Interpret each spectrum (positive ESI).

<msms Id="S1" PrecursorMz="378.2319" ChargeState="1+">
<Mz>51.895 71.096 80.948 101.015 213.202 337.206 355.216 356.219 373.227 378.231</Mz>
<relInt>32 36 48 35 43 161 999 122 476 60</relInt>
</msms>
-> Unassigned. Eluted at 420 s.

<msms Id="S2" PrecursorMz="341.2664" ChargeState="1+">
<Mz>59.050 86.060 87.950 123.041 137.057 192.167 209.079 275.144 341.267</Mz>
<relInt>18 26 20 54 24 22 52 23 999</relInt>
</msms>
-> Unknown. Eluted at 425 s.

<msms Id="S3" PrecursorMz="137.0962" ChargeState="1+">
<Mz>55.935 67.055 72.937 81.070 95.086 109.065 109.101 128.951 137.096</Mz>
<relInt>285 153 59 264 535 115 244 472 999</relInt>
<ion>"" "C5H7+ (C4H6O lost)" "" "C6H9+ (C3H4O lost)" "C7H11+ (C2H2O lost)" "C7H9O+ (C2H4 lost)" "C8H13+ (CO lost)" "" "C9H13O+ precursor"</ion>
</msms>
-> Composition C9H13O+; not identified further. Eluted at 434 s.

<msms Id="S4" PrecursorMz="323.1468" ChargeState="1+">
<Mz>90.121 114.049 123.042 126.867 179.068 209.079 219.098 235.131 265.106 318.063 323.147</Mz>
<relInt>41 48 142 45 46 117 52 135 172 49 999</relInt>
<ion>"" "" "C5H8NaO2+" "" "C8H12NaO3+" "C9H14NaO4+" "" "C12H20NaO3+ (C3H4O3 lost)" "C12H18NaO5+ (C3H6O lost)" "" "C15H24NaO6+ precursor"</ion>
</msms>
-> C15H24NaO6+; most likely C15H24O6 as [M+Na]+. No structure assigned. Eluted at 465 s.
Candidates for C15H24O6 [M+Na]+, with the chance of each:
C=CCOC1C(C2COC(C)(C)O2)OC2OC(C)(C)OC21, p=0.06
C=CCC1(O)C(C2COC(C)(C)O2)OC2OC(C)(C)OC21, p=0.06
C=CC1(O)C2OC(C)(C)OC2OC1(C)C1COC(C)(C)O1, p=0.03
not listed, p=0.85

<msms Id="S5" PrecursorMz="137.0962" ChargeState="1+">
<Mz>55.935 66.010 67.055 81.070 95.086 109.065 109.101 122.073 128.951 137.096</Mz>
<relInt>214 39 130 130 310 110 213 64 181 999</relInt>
<ion>"" "C4H2O+•" "C5H7+ (C4H6O lost)" "C6H9+ (C3H4O lost)" "C7H11+ (C2H2O lost)" "C7H9O+ (C2H4 lost)" "C8H13+ (CO lost)" "C8H10O+•" "" "C9H13O+ precursor"</ion>
</msms>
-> Composition C9H13O+; not identified further. Eluted at 466 s.

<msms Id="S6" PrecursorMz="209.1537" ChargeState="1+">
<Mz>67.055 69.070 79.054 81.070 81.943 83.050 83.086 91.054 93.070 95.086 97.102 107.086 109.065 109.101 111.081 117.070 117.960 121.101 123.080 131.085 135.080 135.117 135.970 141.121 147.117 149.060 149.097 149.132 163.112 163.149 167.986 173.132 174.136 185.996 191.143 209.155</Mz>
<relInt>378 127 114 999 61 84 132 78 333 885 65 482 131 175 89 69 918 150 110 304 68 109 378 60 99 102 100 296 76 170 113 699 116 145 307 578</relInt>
<ion>"C5H7+" "C5H9+" "C6H7+" "C6H9+" "" "C5H7O+" "C6H11+" "C7H7+" "C7H9+" "C7H11+" "" "C8H11+" "C7H9O+" "C8H13+" "C7H11O+ (C6H10O lost)" "" "" "C9H13+ (C4H8O2 lost)" "C8H11O+ (C5H10O lost)" "C10H11+ (C3H10O2 lost)" "C9H11O+ (C4H10O lost)" "C10H15+ (C3H6O2 lost)" "" "" "C11H15+ (C2H6O2 lost)" "" "C10H13O+ (C3H8O lost)" "C11H17+ (C2H4O2 lost)" "C11H15O+ (C2H6O lost)" "C12H19+ (CH2O2 lost)" "" "C13H17+ (2 H2O lost)" "" "" "C13H19O+ (H2O lost)" "C13H21O2+ precursor"</ion>
</msms>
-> Composition C13H21O2+; not identified further. Eluted at 486 s.

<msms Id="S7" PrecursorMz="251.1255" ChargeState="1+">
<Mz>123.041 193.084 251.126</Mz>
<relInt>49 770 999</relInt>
<ion>"C5H8NaO2+" "C9H14NaO3+ (C3H6O lost)" "C12H20NaO4+ precursor"</ion>
</msms>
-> Composition C12H20NaO4+; not identified further. Eluted at 488 s.

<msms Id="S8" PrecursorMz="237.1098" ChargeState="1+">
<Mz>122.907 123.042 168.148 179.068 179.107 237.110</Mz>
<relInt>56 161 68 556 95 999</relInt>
<ion>"" "C5H8NaO2+" "" "C8H12NaO3+ (C3H6O lost)" "C11H15O2+ (H3NaO2 lost)" "C11H18NaO4+ precursor"</ion>
</msms>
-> Composition C11H18NaO4+; not identified further. Eluted at 506 s.

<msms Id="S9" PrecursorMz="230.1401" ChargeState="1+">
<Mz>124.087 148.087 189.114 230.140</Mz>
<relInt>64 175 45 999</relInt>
<ion>"C6H10N3+" "C8H10N3+ (C4H6N2 lost)" "C10H13N4+ (C2H3N lost)" "C12H16N5+ precursor"</ion>
</msms>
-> C12H16N5+; most likely C12H15N5 as [M+H]+. No structure assigned. Eluted at 522 s.

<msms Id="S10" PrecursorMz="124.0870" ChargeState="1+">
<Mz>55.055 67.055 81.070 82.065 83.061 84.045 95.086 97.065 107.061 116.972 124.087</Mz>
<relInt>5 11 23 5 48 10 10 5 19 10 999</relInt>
<ion>"C4H7+ (C2H3N3 lost)" "C5H7+ (CH3N3 lost)" "" "C5H8N+ (CH2N2 lost)" "C4H7N2+ (C2H3N lost)" "" "" "" "C6H7N2+ (NH3 lost)" "" "C6H10N3+ precursor"</ion>
</msms>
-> Composition C6H10N3+; not identified further. Likely class: Diazines. Eluted at 528 s.

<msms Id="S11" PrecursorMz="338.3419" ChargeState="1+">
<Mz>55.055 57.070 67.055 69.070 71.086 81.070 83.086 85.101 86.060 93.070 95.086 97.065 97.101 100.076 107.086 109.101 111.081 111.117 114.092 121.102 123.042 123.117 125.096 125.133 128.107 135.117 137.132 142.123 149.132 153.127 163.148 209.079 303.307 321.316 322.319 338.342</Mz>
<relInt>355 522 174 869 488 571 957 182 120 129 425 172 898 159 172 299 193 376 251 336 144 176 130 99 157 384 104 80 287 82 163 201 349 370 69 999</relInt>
<ion>"C4H7+" "C4H9+" "C5H7+" "C5H9+" "C5H11+" "C6H9+" "C6H11+" "C6H13+" "C4H8NO+" "C7H9+" "C7H11+" "C6H9O+" "C7H13+" "C5H10NO+" "C8H11+" "C8H13+" "C7H11O+" "C8H15+" "C6H12NO+" "C9H13+" "" "C9H15+" "C8H13O+" "C9H17+" "C7H14NO+" "C10H15+" "C10H17+" "C8H16NO+" "C11H17+" "" "C12H19+" "" "" "C22H41O+ (NH3 lost)" "" "C22H44NO+ precursor"</ion>
</msms>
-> FA 22:1 amide, C22H43NO, [M+H]+ (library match). Compound class: fatty acid amide. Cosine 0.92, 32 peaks. Eluted at 535 s.

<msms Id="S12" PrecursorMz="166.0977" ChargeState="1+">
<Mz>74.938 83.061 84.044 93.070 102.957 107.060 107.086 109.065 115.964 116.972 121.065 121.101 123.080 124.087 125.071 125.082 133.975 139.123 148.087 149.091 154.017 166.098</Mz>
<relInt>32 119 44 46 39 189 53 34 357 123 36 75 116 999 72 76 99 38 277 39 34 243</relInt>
<ion>"" "C4H7N2+ (C4H5NO lost)" "C4H6NO+ (C4H6N2 lost)" "C7H9+ (CH3N3O lost)" "" "C6H7N2+ (C2H5NO lost)" "" "" "" "" "" "" "" "C6H10N3+ (C2H2O lost)" "C6H9N2O+ (C2H3N lost)" "" "" "" "C8H10N3+ (H2O lost)" "" "" "C8H12N3O+ precursor"</ion>
</msms>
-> C8H12N3O+; most likely C8H11N3O as [M+H]+. No structure assigned. Eluted at 539 s.

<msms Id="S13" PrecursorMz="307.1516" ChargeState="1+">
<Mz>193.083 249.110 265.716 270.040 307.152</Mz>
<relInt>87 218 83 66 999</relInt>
<ion>"C9H14NaO3+" "C12H18NaO4+ (C3H6O lost)" "" "" "C15H24NaO5+ precursor"</ion>
</msms>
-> Composition C15H24NaO5+; not identified further. Eluted at 557 s.

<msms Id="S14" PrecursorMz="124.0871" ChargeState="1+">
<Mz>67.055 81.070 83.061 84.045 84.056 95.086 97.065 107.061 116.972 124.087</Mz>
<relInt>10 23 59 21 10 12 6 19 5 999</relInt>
<ion>"C5H7+ (CH3N3 lost)" "" "C4H7N2+ (C2H3N lost)" "" "C3H6N3+ (C3H4 lost)" "" "" "C6H7N2+ (NH3 lost)" "" "C6H10N3+ precursor"</ion>
</msms>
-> Composition C6H10N3+; not identified further. Likely class: Diazines. Eluted at 558 s.

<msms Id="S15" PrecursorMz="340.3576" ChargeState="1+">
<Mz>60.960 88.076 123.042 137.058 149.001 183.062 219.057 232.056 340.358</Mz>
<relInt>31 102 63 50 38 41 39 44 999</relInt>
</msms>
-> Not annotated. Eluted at 568 s.

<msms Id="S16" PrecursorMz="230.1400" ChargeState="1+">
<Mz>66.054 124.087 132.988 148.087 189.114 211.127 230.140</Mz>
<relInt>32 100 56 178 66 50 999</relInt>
<ion>"" "C6H10N3+" "" "C8H10N3+ (C4H6N2 lost)" "C10H13N4+ (C2H3N lost)" "" "C12H16N5+ precursor"</ion>
</msms>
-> Composition C12H16N5+; not identified further. Eluted at 705 s.

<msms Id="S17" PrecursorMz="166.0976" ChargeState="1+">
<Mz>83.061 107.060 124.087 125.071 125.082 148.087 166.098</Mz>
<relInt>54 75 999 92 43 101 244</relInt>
<ion>"C4H7N2+ (C4H5NO lost)" "C6H7N2+ (C2H5NO lost)" "C6H10N3+ (C2H2O lost)" "C6H9N2O+ (C2H3N lost)" "" "C8H10N3+ (H2O lost)" "C8H12N3O+ precursor"</ion>
</msms>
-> Composition C8H12N3O+; not identified further. Eluted at 707 s.

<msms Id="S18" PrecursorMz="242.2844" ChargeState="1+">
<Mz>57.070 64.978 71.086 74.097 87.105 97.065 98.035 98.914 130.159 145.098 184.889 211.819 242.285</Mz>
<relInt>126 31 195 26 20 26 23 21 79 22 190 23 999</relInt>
<ion>"C4H9+" "" "C5H11+" "C4H12N+" "" "" "" "" "C8H20N+" "" "" "" "C16H36N+ precursor"</ion>
</msms>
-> Composition C16H36N+; not identified further. Likely class: Organonitrogen compounds. Eluted at 708 s.

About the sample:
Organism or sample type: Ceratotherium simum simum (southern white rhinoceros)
MS platform: Q Exactive
Extract: methanol-water (1:1)
Setting: zoo
Method: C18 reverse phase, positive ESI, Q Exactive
Health: healthy
Material: feces
Sex: female
Latitude and longitude as deposited: 32.88 N, 117.23 W
Dataset: SD Zoo - Rhino fecal samples 2019
Tags: Rhino, fecal
Repository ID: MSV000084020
